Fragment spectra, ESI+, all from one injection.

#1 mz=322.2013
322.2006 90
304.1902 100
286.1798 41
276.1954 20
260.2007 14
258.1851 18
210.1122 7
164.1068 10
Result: Likely formula C18H27NO4 ([M+H]+, ion C18H28NO4+). RT = 5.4 min.
Peak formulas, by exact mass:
  164.1068 = C10H14NO+
  210.1122 = C11H16NO3+
  258.1851 = C17H24NO+ loss of CH2O2 + H2O
  260.2007 = C17H26NO+ loss of CH2O3
  276.1954 = C17H26NO2+ loss of CH2O2
  286.1798 = C18H24NO2+ loss of 2 H2O
  304.1902 = C18H26NO3+ loss of H2O
  322.2006 = C18H28NO4+ (precursor)

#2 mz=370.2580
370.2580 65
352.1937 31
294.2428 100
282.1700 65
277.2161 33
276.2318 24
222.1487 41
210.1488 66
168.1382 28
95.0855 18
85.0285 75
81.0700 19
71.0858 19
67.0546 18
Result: [M+H]+ of CAR 13:2;O, C20H35NO5 (rule-based lipid annotation). RT = 5.7 min.
Peak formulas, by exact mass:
  67.0546 = C5H7+
  71.0858 = C5H11+
  81.0700 = C6H9+
  85.0285 = C4H5O2+
  95.0855 = C7H11+
  168.1382 = C10H18NO+
  210.1488 = C12H20NO2+
  222.1487 = C13H20NO2+
  276.2318 = C18H30NO+ loss of C2H6O4
  277.2161 = C18H29O2+ loss of C2H7NO3
  282.1700 = C15H24NO4+ loss of C5H12O
  294.2428 = C18H32NO2+ loss of C2H4O3
  370.2580 = C20H36NO5+ (precursor)

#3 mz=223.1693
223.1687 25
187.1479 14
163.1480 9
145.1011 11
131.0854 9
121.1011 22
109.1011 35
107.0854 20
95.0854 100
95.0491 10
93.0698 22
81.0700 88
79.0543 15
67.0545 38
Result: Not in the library, but it fragments like b-Caryophyllene oxide (C=C1CCC2OC2(C)CCC2C1CC2(C)C) offset by +1.9793 = +O -CH2. Formula C14H22O2, [M+H]+. The scaffold is a hypothesis. RT = 6.3 min.
Peak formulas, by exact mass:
  67.0545 = C5H7+
  79.0543 = C6H7+
  81.0700 = C6H9+
  93.0698 = C7H9+
  95.0491 = C6H7O+
  95.0854 = C7H11+
  107.0854 = C8H11+
  109.1011 = C8H13+
  145.1011 = C11H13+ loss of C3H10O2
  163.1480 = C12H19+ loss of C2H4O2
  223.1687 = C14H23O2+ (precursor)

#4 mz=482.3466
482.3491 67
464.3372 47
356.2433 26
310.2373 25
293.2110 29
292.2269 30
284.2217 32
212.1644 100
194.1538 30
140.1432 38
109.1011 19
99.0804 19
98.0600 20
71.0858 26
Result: Best ion formula, uncertain: C27H48NO6+. This ion alone may not settle the call. RT = 5.8 min.
Peak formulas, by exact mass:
  71.0858 = C5H11+
  98.0600 = C5H8NO+
  99.0804 = C6H11O+
  109.1011 = C8H13+
  140.1432 = C9H18N+
  194.1538 = C12H20NO+
  212.1644 = C12H22NO2+
  284.2217 = C16H30NO3+
  292.2269 = C18H30NO2+
  293.2110 = C18H29O3+
  310.2373 = C18H32NO3+
  356.2433 = C19H34NO5+
  464.3372 = C27H46NO5+ loss of H2O
  482.3491 = C27H48NO6+ (precursor)

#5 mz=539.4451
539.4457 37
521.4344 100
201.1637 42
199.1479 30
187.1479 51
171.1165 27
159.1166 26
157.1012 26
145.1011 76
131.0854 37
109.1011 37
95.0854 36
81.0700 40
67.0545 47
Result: Best ion formula, uncertain: C36H59O3+. RT = 6.3 min.
Peak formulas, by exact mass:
  67.0545 = C5H7+
  81.0700 = C6H9+
  95.0854 = C7H11+
  109.1011 = C8H13+
  131.0854 = C10H11+
  145.1011 = C11H13+
  157.1012 = C12H13+
  159.1166 = C12H15+
  171.1165 = C13H15+
  187.1479 = C14H19+
  199.1479 = C15H19+
  201.1637 = C15H21+
  521.4344 = C36H57O2+ loss of H2O
  539.4457 = C36H59O3+ (precursor)

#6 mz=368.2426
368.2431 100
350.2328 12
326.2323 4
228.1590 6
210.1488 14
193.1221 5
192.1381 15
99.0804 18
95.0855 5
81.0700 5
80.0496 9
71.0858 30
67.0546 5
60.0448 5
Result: Ion formula C20H34NO5+; adduct and structure open. RT = 5.8 min.
Peak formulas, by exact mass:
  60.0448 = C2H6NO+
  67.0546 = C5H7+
  71.0858 = C5H11+
  80.0496 = C5H6N+
  81.0700 = C6H9+
  95.0855 = C7H11+
  99.0804 = C6H11O+
  192.1381 = C12H18NO+
  193.1221 = C12H17O2+
  210.1488 = C12H20NO2+
  228.1590 = C12H22NO3+
  326.2323 = C18H32NO4+ loss of C2H2O
  350.2328 = C20H32NO4+ loss of H2O
  368.2431 = C20H34NO5+ (precursor)

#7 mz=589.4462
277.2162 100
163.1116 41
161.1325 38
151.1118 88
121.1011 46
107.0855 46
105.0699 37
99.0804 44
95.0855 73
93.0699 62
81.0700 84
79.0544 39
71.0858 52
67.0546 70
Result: Ion formula C36H61O6+; adduct and structure open. RT = 5.5 min.
Peak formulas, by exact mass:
  67.0546 = C5H7+
  71.0858 = C5H11+
  79.0544 = C6H7+
  81.0700 = C6H9+
  93.0699 = C7H9+
  95.0855 = C7H11+
  99.0804 = C6H11O+
  105.0699 = C8H9+
  107.0855 = C8H11+
  151.1118 = C10H15O+
  161.1325 = C12H17+
  163.1116 = C11H15O+
  277.2162 = C18H29O2+

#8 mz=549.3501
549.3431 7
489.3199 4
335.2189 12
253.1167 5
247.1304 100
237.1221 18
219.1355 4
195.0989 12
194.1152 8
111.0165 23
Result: No annotation. RT = 6.3 min

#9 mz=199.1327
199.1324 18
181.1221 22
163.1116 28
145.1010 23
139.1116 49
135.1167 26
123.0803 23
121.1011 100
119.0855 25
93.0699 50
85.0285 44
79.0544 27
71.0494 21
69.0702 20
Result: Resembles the [M+H]+ spectrum of 3-hydroxy-8-undecenoic acid (CCC=CCCCCC(O)CC(=O)O, m/z 201.1485); the precursor differs by -H2. So [M+H]+ of C11H18O3. The link is tentative. RT = 5.9 min.
Peak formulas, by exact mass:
  69.0702 = C5H9+
  71.0494 = C4H7O+
  79.0544 = C6H7+
  93.0699 = C7H9+
  119.0855 = C9H11+ loss of C2H8O3
  123.0803 = C8H11O+ loss of C3H8O2
  135.1167 = C10H15+ loss of CH2O2 + H2O
  139.1116 = C9H15O+ loss of C2H4O2
  145.1010 = C11H13+ loss of 3 H2O
  163.1116 = C11H15O+ loss of 2 H2O
  181.1221 = C11H17O2+ loss of H2O
  199.1324 = C11H19O3+ (precursor)

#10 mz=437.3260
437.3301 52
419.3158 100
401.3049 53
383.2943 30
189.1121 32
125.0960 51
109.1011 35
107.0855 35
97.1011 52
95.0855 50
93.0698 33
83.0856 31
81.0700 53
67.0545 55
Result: No annotation. RT = 6.0 min

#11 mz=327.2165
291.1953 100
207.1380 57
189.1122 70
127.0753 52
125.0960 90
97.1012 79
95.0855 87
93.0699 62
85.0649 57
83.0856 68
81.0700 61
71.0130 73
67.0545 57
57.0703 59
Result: Ion formula C18H31O5+; adduct and structure open. RT = 5.3 min.
Peak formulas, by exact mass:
  57.0703 = C4H9+
  67.0545 = C5H7+
  71.0130 = C3H3O2+
  81.0700 = C6H9+
  83.0856 = C6H11+
  85.0649 = C5H9O+
  93.0699 = C7H9+
  95.0855 = C7H11+
  97.1012 = C7H13+
  125.0960 = C8H13O+
  127.0753 = C7H11O2+
  189.1122 = C9H17O4+
  207.1380 = C13H19O2+
  291.1953 = C18H27O3+ loss of 2 H2O

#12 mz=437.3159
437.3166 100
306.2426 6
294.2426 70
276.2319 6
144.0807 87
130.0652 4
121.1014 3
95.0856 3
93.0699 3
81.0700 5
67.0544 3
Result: Likely formula C28H40N2O2 ([M+H]+, ion C28H41N2O2+). RT = 5.7 min.
Candidates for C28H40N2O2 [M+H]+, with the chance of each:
  O=C(O)CCCCC=CCC=CCC=CCCCCCNCCc1c[nH]c2ccccc12 (in silico) (0.12)
  other (0.88)
Peak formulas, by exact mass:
  81.0700 = C6H9+
  130.0652 = C9H8N+
  144.0807 = C10H10N+
  276.2319 = C18H30NO+
  294.2426 = C18H32NO2+
  306.2426 = C19H32NO2+
  437.3166 = C28H41N2O2+ (precursor)

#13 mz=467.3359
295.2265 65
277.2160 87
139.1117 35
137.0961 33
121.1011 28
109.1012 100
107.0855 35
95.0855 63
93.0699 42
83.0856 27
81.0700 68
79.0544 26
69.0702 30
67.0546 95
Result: Best formula C27H46O6 as [M+H]+; not identified further. RT = 5.6 min.
Peak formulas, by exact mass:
  67.0546 = C5H7+
  69.0702 = C5H9+
  79.0544 = C6H7+
  81.0700 = C6H9+
  83.0856 = C6H11+
  93.0699 = C7H9+
  95.0855 = C7H11+
  107.0855 = C8H11+
  109.1012 = C8H13+
  137.0961 = C9H13O+
  139.1117 = C9H15O+
  277.2160 = C18H29O2+
  295.2265 = C18H31O3+

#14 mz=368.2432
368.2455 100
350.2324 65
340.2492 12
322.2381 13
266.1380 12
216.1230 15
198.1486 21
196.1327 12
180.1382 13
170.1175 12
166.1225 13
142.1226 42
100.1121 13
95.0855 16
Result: Unassigned. RT = 5.3 min

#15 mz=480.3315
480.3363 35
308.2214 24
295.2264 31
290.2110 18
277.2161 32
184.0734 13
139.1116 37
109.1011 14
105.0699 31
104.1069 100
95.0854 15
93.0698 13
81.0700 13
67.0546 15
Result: Best ion formula, uncertain: C27H46NO6+. RT = 6.0 min.
Peak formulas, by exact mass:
  67.0546 = C5H7+
  81.0700 = C6H9+
  93.0698 = C7H9+
  95.0854 = C7H11+
  104.1069 = C5H14NO+
  105.0699 = C8H9+
  109.1011 = C8H13+
  139.1116 = C9H15O+
  184.0734 = C9H12O4+•
  277.2161 = C18H29O2+
  290.2110 = C18H28NO2+
  295.2264 = C18H31O3+
  308.2214 = C18H30NO3+
  480.3363 = C27H46NO6+ (precursor)

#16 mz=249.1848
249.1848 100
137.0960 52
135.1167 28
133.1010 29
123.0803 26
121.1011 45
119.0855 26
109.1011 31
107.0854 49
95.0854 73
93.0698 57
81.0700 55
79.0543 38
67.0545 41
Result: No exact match. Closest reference: FA 18:3;O ([M+H-H2O]+ 277.2162), shifted by -28.0313 (-C2H4). That gives C16H25O2+. The formula is firmer than the structure. RT = 5.8 min.
Peak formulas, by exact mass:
  67.0545 = C5H7+
  79.0543 = C6H7+
  81.0700 = C6H9+
  93.0698 = C7H9+
  95.0854 = C7H11+
  107.0854 = C8H11+
  109.1011 = C8H13+
  119.0855 = C9H11+
  123.0803 = C8H11O+
  135.1167 = C10H15+
  137.0960 = C9H13O+
  249.1848 = C16H25O2+ (precursor)

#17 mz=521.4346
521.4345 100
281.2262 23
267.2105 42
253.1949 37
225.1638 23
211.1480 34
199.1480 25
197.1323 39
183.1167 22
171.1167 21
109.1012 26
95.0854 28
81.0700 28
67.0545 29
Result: Best ion formula, uncertain: C36H57O2+. This ion alone may not settle the call. RT = 6.3 min.
Peak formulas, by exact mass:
  67.0545 = C5H7+
  81.0700 = C6H9+
  95.0854 = C7H11+
  109.1012 = C8H13+
  171.1167 = C13H15+
  183.1167 = C14H15+
  197.1323 = C15H17+
  199.1480 = C15H19+
  211.1480 = C16H19+
  225.1638 = C17H21+
  253.1949 = C19H25+
  267.2105 = C20H27+
  281.2262 = C21H29+
  521.4345 = C36H57O2+ (precursor)

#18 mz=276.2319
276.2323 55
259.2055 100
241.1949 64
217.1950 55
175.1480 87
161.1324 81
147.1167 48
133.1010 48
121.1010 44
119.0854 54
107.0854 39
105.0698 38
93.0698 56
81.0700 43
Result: Ion formula C18H30NO+; adduct and structure open. RT = 5.9 min.
Peak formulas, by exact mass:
  81.0700 = C6H9+
  93.0698 = C7H9+
  105.0698 = C8H9+
  107.0854 = C8H11+
  119.0854 = C9H11+
  147.1167 = C11H15+
  161.1324 = C12H17+
  175.1480 = C13H19+
  217.1950 = C16H25+ loss of C2H5NO
  241.1949 = C18H25+ loss of H2O + NH3
  259.2055 = C18H27O+ loss of NH3
  276.2323 = C18H30NO+ (precursor)

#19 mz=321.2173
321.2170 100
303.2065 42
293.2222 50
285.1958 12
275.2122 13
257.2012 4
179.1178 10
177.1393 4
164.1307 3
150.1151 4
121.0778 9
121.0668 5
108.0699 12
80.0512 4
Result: Ion formula C18H29N2O3+; adduct and structure open. RT = 5.5 min.
Peak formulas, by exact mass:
  177.1393 = C11H17N2+
  179.1178 = C10H15N2O+
  257.2012 = C17H25N2+ loss of CH2O2 + H2O
  275.2122 = C17H27N2O+ loss of CH2O2
  285.1958 = C18H25N2O+ loss of 2 H2O
  293.2222 = C17H29N2O2+ loss of CO
  303.2065 = C18H27N2O2+ loss of H2O
  321.2170 = C18H29N2O3+ (precursor)

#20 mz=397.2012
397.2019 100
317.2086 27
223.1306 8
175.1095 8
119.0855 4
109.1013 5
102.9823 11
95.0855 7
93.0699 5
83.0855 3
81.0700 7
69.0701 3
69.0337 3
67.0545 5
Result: Likely formula C19H34O5S ([M+Na]+, ion C19H34NaO5S+). RT = 5.6 min.
Peak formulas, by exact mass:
  67.0545 = C5H7+
  69.0337 = C4H5O+
  69.0701 = C5H9+
  81.0700 = C6H9+
  83.0855 = C6H11+
  93.0699 = C7H9+
  95.0855 = C7H11+
  102.9823 = CH4NaO2S+
  109.1013 = C8H13+
  119.0855 = C9H11+
  175.1095 = C10H16NaO+
  223.1306 = C11H20NaO3+
  317.2086 = C18H30NaO3+ loss of CH4O2S
  397.2019 = C19H34NaO5S+ (precursor)

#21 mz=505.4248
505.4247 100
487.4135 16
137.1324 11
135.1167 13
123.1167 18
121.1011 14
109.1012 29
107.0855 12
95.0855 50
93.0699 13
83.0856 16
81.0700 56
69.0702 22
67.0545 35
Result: Ion formula C32H57O4+; adduct and structure open. RT = 6.0 min.
Peak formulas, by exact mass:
  67.0545 = C5H7+
  69.0702 = C5H9+
  81.0700 = C6H9+
  83.0856 = C6H11+
  93.0699 = C7H9+
  95.0855 = C7H11+
  107.0855 = C8H11+
  109.1012 = C8H13+
  123.1167 = C9H15+
  135.1167 = C10H15+
  137.1324 = C10H17+
  487.4135 = C32H55O3+ loss of H2O
  505.4247 = C32H57O4+ (precursor)

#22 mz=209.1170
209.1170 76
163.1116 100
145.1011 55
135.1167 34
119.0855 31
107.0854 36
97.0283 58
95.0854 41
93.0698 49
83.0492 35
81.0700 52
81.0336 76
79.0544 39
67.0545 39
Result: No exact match. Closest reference: FA 18:3;O2 ([M+H-H2O]+ 293.2111), shifted by -84.0939 (-C6H12). That gives C12H17O3+. The link is tentative. RT = 5.8 min.
Peak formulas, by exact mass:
  67.0545 = C5H7+
  79.0544 = C6H7+
  81.0336 = C5H5O+
  81.0700 = C6H9+
  83.0492 = C5H7O+
  93.0698 = C7H9+
  95.0854 = C7H11+
  107.0854 = C8H11+
  119.0855 = C9H11+ loss of C3H6O3
  135.1167 = C10H15+ loss of C2H2O3
  145.1011 = C11H13+ loss of CH2O2 + H2O
  163.1116 = C11H15O+ loss of CH2O2
  209.1170 = C12H17O3+ (precursor)

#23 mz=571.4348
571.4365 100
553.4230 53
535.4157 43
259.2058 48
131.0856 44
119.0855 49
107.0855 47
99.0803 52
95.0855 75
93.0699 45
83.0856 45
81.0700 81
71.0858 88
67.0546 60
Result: Ion formula C36H59O5+; adduct and structure open. RT = 6.3 min.
Peak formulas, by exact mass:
  67.0546 = C5H7+
  71.0858 = C5H11+
  81.0700 = C6H9+
  83.0856 = C6H11+
  93.0699 = C7H9+
  95.0855 = C7H11+
  99.0803 = C6H11O+
  107.0855 = C8H11+
  119.0855 = C9H11+
  131.0856 = C10H11+
  259.2058 = C18H27O+
  535.4157 = C36H55O3+ loss of 2 H2O
  571.4365 = C36H59O5+ (precursor)

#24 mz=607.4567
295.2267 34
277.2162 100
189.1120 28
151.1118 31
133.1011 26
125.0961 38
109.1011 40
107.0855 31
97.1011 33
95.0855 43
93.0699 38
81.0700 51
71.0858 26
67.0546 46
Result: Ion formula C36H63O7+; adduct and structure open. This ion alone may not settle the call. RT = 5.9 min.
Peak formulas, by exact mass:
  67.0546 = C5H7+
  71.0858 = C5H11+
  81.0700 = C6H9+
  93.0699 = C7H9+
  95.0855 = C7H11+
  97.1011 = C7H13+
  107.0855 = C8H11+
  109.1011 = C8H13+
  125.0961 = C8H13O+
  151.1118 = C10H15O+
  189.1120 = C9H17O4+
  277.2162 = C18H29O2+
  295.2267 = C18H31O3+

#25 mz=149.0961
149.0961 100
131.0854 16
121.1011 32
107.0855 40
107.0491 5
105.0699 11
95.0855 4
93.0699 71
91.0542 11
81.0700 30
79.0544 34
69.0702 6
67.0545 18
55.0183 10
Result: Level 3: related to the [M+H-H2O]+ ion of 3-(2-methylpropyl)-3a,4,5,6-tetrahydro-2-benzofuran-1(3h)-one, CC(C)CC1OC(=O)C2=CCCCC21, with -C2H4 (-28.0313 Da). That gives C10H13O+. The scaffold is a hypothesis. RT = 5.5 min.
Peak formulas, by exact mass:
  55.0183 = C3H3O+ loss of C7H10
  67.0545 = C5H7+ loss of C5H6O
  69.0702 = C5H9+ loss of C5H4O
  79.0544 = C6H7+ loss of C4H6O
  81.0700 = C6H9+ loss of C4H4O
  91.0542 = C7H7+ loss of C3H6O
  93.0699 = C7H9+ loss of C3H4O
  95.0855 = C7H11+ loss of C3H2O
  105.0699 = C8H9+ loss of C2H4O
  107.0491 = C7H7O+ loss of C3H6
  107.0855 = C8H11+ loss of C2H2O
  131.0854 = C10H11+ loss of H2O
  149.0961 = C10H13O+ (precursor)

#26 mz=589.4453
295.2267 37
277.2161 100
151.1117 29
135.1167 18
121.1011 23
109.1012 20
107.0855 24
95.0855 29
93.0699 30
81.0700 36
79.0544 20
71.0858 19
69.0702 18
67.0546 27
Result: Ion formula C36H61O6+; adduct and structure open. RT = 5.9 min.
Peak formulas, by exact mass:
  67.0546 = C5H7+
  69.0702 = C5H9+
  71.0858 = C5H11+
  79.0544 = C6H7+
  81.0700 = C6H9+
  93.0699 = C7H9+
  95.0855 = C7H11+
  107.0855 = C8H11+
  109.1012 = C8H13+
  135.1167 = C10H15+
  151.1117 = C10H15O+
  277.2161 = C18H29O2+
  295.2267 = C18H31O3+

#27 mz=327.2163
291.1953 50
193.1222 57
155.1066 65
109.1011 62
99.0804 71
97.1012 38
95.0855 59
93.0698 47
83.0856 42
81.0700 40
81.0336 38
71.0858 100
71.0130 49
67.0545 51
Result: Level 3: related to FA 18:3;O, with +O2 (+31.9898 Da). Formula C18H30O5, [M+H]+. Probably two more oxygens; the site is not known. Treat the relationship as a lead only. RT = 5.8 min.
Peak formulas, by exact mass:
  67.0545 = C5H7+
  71.0858 = C5H11+
  81.0336 = C5H5O+
  81.0700 = C6H9+
  83.0856 = C6H11+
  93.0698 = C7H9+
  95.0855 = C7H11+
  97.1012 = C7H13+
  99.0804 = C6H11O+
  109.1011 = C8H13+
  155.1066 = C9H15O2+
  193.1222 = C12H17O2+

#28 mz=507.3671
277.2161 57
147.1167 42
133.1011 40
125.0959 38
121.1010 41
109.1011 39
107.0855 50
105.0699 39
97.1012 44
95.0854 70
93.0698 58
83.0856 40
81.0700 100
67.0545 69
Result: Ion formula C30H51O6+; adduct and structure open. RT = 5.6 min.
Peak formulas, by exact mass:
  67.0545 = C5H7+
  81.0700 = C6H9+
  83.0856 = C6H11+
  93.0698 = C7H9+
  95.0854 = C7H11+
  97.1012 = C7H13+
  105.0699 = C8H9+
  107.0855 = C8H11+
  109.1011 = C8H13+
  125.0959 = C8H13O+
  147.1167 = C11H15+
  277.2161 = C18H29O2+

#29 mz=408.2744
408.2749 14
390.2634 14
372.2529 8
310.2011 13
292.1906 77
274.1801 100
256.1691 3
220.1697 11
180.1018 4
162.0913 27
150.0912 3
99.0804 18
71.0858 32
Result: Likely formula C23H37NO5 ([M+H]+, ion C23H38NO5+). RT = 6.2 min.
Peak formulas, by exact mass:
  71.0858 = C5H11+
  99.0804 = C6H11O+
  162.0913 = C10H12NO+
  220.1697 = C14H22NO+
  274.1801 = C17H24NO2+
  292.1906 = C17H26NO3+
  310.2011 = C17H28NO4+ loss of C6H10O
  372.2529 = C23H34NO3+ loss of 2 H2O
  390.2634 = C23H36NO4+ loss of H2O
  408.2749 = C23H38NO5+ (precursor)

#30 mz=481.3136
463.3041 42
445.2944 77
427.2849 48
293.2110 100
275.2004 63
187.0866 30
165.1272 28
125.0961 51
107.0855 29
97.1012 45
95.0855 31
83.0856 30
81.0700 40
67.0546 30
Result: Ion formula C27H45O7+; adduct and structure open. RT = 6.0 min.
Peak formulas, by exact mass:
  67.0546 = C5H7+
  81.0700 = C6H9+
  83.0856 = C6H11+
  95.0855 = C7H11+
  97.1012 = C7H13+
  107.0855 = C8H11+
  125.0961 = C8H13O+
  165.1272 = C11H17O+
  275.2004 = C18H27O2+
  293.2110 = C18H29O3+
  427.2849 = C27H39O4+ loss of 3 H2O
  445.2944 = C27H41O5+ loss of 2 H2O
  463.3041 = C27H43O6+ loss of H2O

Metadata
Source given for the study: environmental samples
MS platform: Q Exactive
Preparation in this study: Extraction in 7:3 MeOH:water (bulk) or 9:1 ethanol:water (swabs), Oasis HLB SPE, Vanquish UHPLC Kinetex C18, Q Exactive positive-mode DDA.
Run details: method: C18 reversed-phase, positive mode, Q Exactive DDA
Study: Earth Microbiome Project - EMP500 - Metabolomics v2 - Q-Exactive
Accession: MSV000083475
